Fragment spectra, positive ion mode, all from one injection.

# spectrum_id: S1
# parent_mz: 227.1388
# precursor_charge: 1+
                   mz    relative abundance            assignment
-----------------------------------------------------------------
             227.1390                    18           precursor
             210.1310                     6
             210.0756                    23
             209.1285                   100 C11H17N2O2+ (H2O lost)
             167.0703                     6 C9H11O3+ (C2H8N2 lost)
             163.0026                     7
             153.0659                    17 C7H9N2O2+ (C4H10O lost)
             152.0424                    11
             151.0390                    40
             125.0709                    78 C6H9N2O+ (C5H10O2 lost)
             114.0662                    14
             100.1121                     5 C6H14N+ (C5H5NO3 lost)
              86.0965                     8 C5H12N+ (C6H7NO3 lost)
              70.0653                     5 C4H8N+ (C7H11NO3 lost)
Result: Ion C11H19N2O3+, likely [M+H]+ of C11H18N2O3; structure open. Retention time: 1.1 min.
Candidates for C11H18N2O3 [M+H]+, with the chance of each: cyclo(2-Hydroxy-Pro-Leu), CC(C)CC1NC(=O)C2(O)CCCN2C1=O, p=0.08; Cyclo-(L-Pro-4-OH-Leu), CC(C)(O)CC1NC(=O)C2CCCN2C1=O, p=0.06; something else, p=0.86

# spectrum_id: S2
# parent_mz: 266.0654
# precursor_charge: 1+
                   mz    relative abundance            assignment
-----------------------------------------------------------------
             248.0552                    51 C12H10NO5+ (H2O lost)
             247.0852                     7
             192.0654                     8 C10H10NO3+ (C2H2O3 lost)
             181.0131                     6 C8H5O5+ (C4H7NO lost)
             178.0498                    20 C9H8NO3+ (C3H4O3 lost)
             177.9673                     5
             166.0498                   100 C8H8NO3+ (C4H4O3 lost)
             163.0025                    38
             144.9919                    13
             132.0444                    11 C8H6NO+ (C4H6O5 lost)
             130.0501                     8 C5H8NO3+ (C7H4O3 lost)
              84.9598                     8
              61.0400                     6
              55.0183                     9              C3H3O+
Result: Ion C12H12NO6+, likely [M+H]+ of C12H11NO6; structure open. Retention time: 1.1 min.

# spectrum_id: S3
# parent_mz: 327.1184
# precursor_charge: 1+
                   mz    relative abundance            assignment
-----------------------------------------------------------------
             273.0861                     6 C14H13N2O4+ (3 H2O lost)
             216.0657                    10 C12H10NO3+ (C2H9NO4 lost)
             198.0551                    28 C12H8NO2+ (C2H11NO5 lost)
             195.0761                    33 C9H11N2O3+ (C5H8O4 lost)
             167.0895                     7
             166.0862                     3
             162.0552                     8 C9H8NO2+ (C5H11NO5 lost)
             152.0708                     6 C8H10NO2+ (C6H9NO5 lost)
             134.0593                     5 C8H8NO+ (C6H11NO6 lost)
             132.0446                    12 C8H6NO+ (C6H13NO6 lost)
             120.0443                   100             C7H6NO+
             114.0660                     9
              85.0284                    12             C4H5O2+
              73.0287                     7             C3H5O2+
Result: Ion C14H19N2O7+, likely [M+H]+ of C14H18N2O7; structure open. Retention time: 1.1 min.

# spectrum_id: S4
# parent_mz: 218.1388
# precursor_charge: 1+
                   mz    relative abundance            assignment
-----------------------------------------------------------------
             200.1282                    33 C10H18NO3+ (H2O lost)
             200.0706                    19
             177.9669                    25
             176.0706                    51
             172.1329                    52 C9H18NO2+ (CH2O2 lost)
             172.0968                    44 C8H14NO3+ (C2H6O lost)
             156.0809                    35
             154.1224                    52 C9H16NO+ (CH2O2 + H2O lost)
             154.0861                    56 C8H12NO2+ (C2H8O2 lost)
             118.0862                    21 C5H12NO2+ (C5H8O2 lost)
             101.0233                    36 C4H5O3+ (C6H15NO lost)
              95.0491                    20 C6H7O+ (C4H13NO3 lost)
              72.0810                   100 C4H10N+ (C6H10O4 lost)
              61.0400                    39
Result: The ion is C10H20NO4+. Likely class: Carboxylic acids and derivatives. Retention time: 1.1 min.

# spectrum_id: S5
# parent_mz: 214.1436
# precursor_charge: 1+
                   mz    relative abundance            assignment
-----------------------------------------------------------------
             214.1436                    41           precursor
             196.1331                    32 C11H18NO2+ (H2O lost)
             196.0970                    23
             179.0701                    40
             167.0699                    22
             151.0754                    74 C9H11O2+ (C2H9NO lost)
             134.0601                    27 C8H8NO+ (C3H12O2 lost)
             101.0234                    24 C4H5O3+ (C7H15N lost)
              99.0440                   100 C5H7O2+ (C6H13NO lost)
              98.0600                    41 C5H8NO+ (C6H12O2 lost)
              97.0648                    41 C6H9O+ (C5H11NO2 lost)
              72.0810                    51 C4H10N+ (C7H10O3 lost)
              69.0702                    29 C5H9+ (C6H11NO3 lost)
              61.0401                    26
Result: The ion is C11H20NO3+. Retention time: 1.1 min.

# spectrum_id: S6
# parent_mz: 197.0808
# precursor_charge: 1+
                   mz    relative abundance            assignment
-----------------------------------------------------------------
             179.0698                    21 C10H11O3+ (H2O lost)
             152.0815                    11
             151.0754                    48 C9H11O2+ (CH2O2 lost)
             123.0803                    14 C8H11O+ (C2H2O3 lost)
             121.0284                    47 C7H5O2+ (C3H8O2 lost)
             109.0647                    10 C7H9O+ (C3H4O3 lost)
             107.0855                    12 C8H11+ (C2H2O4 lost)
              99.0440                   100 C5H7O2+ (C5H6O2 lost)
              97.0648                    10 C6H9O+ (C4H4O3 lost)
              95.0855                    11 C7H11+ (C3H2O4 lost)
              86.0965                    11
              84.0445                    11
              71.0494                    20 C4H7O+ (C6H6O3 lost)
              55.0183                    13 C3H3O+ (C7H10O3 lost)
Result: Level 4: C10H13O4+. Retention time: 1.2 min.

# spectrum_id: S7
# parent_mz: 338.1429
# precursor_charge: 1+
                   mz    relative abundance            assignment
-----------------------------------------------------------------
             274.1181                    10
             223.1078                     5
             173.0557                     8
             166.0862                    33 C9H12NO2+ (C4H12O7 lost)
             163.0389                    25 C9H7O3+ (C4H17NO6 lost)
             145.0606                    11
             141.0182                     5 C6H5O4+ (C7H19NO5 lost)
             127.0753                   100            C7H11O2+
             127.0502                    11
             120.0807                    47
             109.0647                    17              C7H9O+
              85.0648                    22              C5H9O+
              81.0700                    12               C6H9+
              70.0290                     5
Result: The ion is C13H24NO9+. Retention time: 1.1 min.

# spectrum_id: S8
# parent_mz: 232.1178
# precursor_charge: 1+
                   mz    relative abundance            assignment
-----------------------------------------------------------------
             215.0916                    21 C10H15O5+ (NH3 lost)
             214.1436                    11
             197.0808                    22 C10H13O4+ (H2O + NH3 lost)
             196.1332                    12
             184.1332                    10
             179.0702                    24 C10H11O3+ (2 H2O + NH3 lost)
             151.0753                    25 C9H11O2+ (CH7NO3 lost)
             115.0753                    25 C6H11O2+ (C4H7NO3 lost)
             101.0233                    12 C4H5O3+ (C6H13NO2 lost)
              99.0440                   100 C5H7O2+ (C5H11NO3 lost)
              97.0648                    24 C6H9O+ (C4H9NO4 lost)
              85.0285                    15 C4H5O2+ (C6H13NO3 lost)
              69.0702                     9 C5H9+ (C5H9NO5 lost)
              61.0400                    13
Result: The ion is C10H18NO5+. Retention time: 1.1 min.

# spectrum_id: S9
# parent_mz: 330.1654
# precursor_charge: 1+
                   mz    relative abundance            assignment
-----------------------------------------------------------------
             312.1539                     8 C14H22N3O5+ (H2O lost)
             225.1236                     8 C11H17N2O3+ (C3H7NO3 lost)
             224.0218                     9
             198.1317                     3
             197.1283                    58 C10H17N2O2+ (C4H7NO4 lost)
             141.0655                     6 C6H9N2O2+ (C8H15NO4 lost)
             129.0657                     8           C5H9N2O2+
             116.0705                     4           C5H10NO2+
             106.0498                   100            C3H8NO3+
              88.0393                    11            C3H6NO2+
              86.0965                    63             C5H12N+
              84.0444                    20             C4H6NO+
              61.0400                     3
              60.0448                    34             C2H6NO+
Result: The ion is C14H24N3O6+. Retention time: 1.1 min.

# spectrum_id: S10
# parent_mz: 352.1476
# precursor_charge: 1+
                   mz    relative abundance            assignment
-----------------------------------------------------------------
             352.1482                   100           precursor
             334.1378                    12 C14H21N3NaO5+ (H2O lost)
             293.1111                     4 C12H18N2NaO5+ (C2H5NO lost)
             266.0447                     9
             248.0334                    12
             247.1059                    26 C11H16N2NaO3+ (C3H7NO3 lost)
             242.0335                     4
             224.0235                    32
             219.1109                    14 C10H16N2NaO2+ (C4H7NO4 lost)
             206.0126                     7
             182.0810                     9 C9H12NO3+ (C5H11N2NaO3 lost)
             136.0758                    11            C8H10NO+
             128.0318                    58          C3H7NNaO3+
             121.1011                     7              C9H13+
Result: Ion C14H23N3NaO6+, likely [M+Na]+ of C14H23N3O6; structure open. Retention time: 1.1 min.

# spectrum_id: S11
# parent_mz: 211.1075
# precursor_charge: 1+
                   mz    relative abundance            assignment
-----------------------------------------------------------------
             211.1076                   100           precursor
             194.0936                     1
             193.0972                     3 C10H13N2O2+ (H2O lost)
             168.9461                     8
             164.0818                     2
             150.9356                     3
             114.0549                     8 C5H8NO2+ (C5H7NO lost)
             111.0440                     2 C6H7O2+ (C4H8N2O lost)
             105.0334                     2 C7H5O+ (C3H10N2O2 lost)
              98.0600                     5 C5H8NO+ (C5H7NO2 lost)
              96.0444                     1 C5H6NO+ (C5H9NO2 lost)
              86.0601                    14 C4H8NO+ (C6H7NO2 lost)
              81.0336                     2 C5H5O+ (C5H10N2O2 lost)
              70.0654                    28 C4H8N+ (C6H7NO3 lost)
Result: The ion is C10H15N2O3+. Likely class: Carboxylic acids and derivatives. Retention time: 1.1 min.

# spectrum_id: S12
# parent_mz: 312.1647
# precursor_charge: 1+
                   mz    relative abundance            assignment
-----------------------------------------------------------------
             252.1590                     7
             224.0219                    11
             180.0878                    12
             169.0969                     4
             154.0860                    13 C8H12NO2+ (C4H14O6 lost)
             151.0388                     3
             141.1022                     2
             133.0859                    19 C6H13O3+ (C6H13NO5 lost)
             115.0753                   100 C6H11O2+ (C6H15NO6 lost)
              97.0646                    21              C6H9O+
              86.0964                     7
              85.0284                    12             C4H5O2+
              73.0650                     9              C4H9O+
              69.0702                    67               C5H9+
Result: Ion C12H26NO8+, likely [M+NH4]+ of C12H22O8; structure open. Retention time: 1.1 min.

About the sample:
Species: Homo sapiens
MS platform: Q Exactive
Preparation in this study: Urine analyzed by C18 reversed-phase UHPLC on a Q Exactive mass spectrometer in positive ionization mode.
Method: C18 RP-UHPLC positive mode, Q Exactive
Clinical group: type 1 diabetes
Material: urine
Data set: SEED Grants - - Urine
Accession: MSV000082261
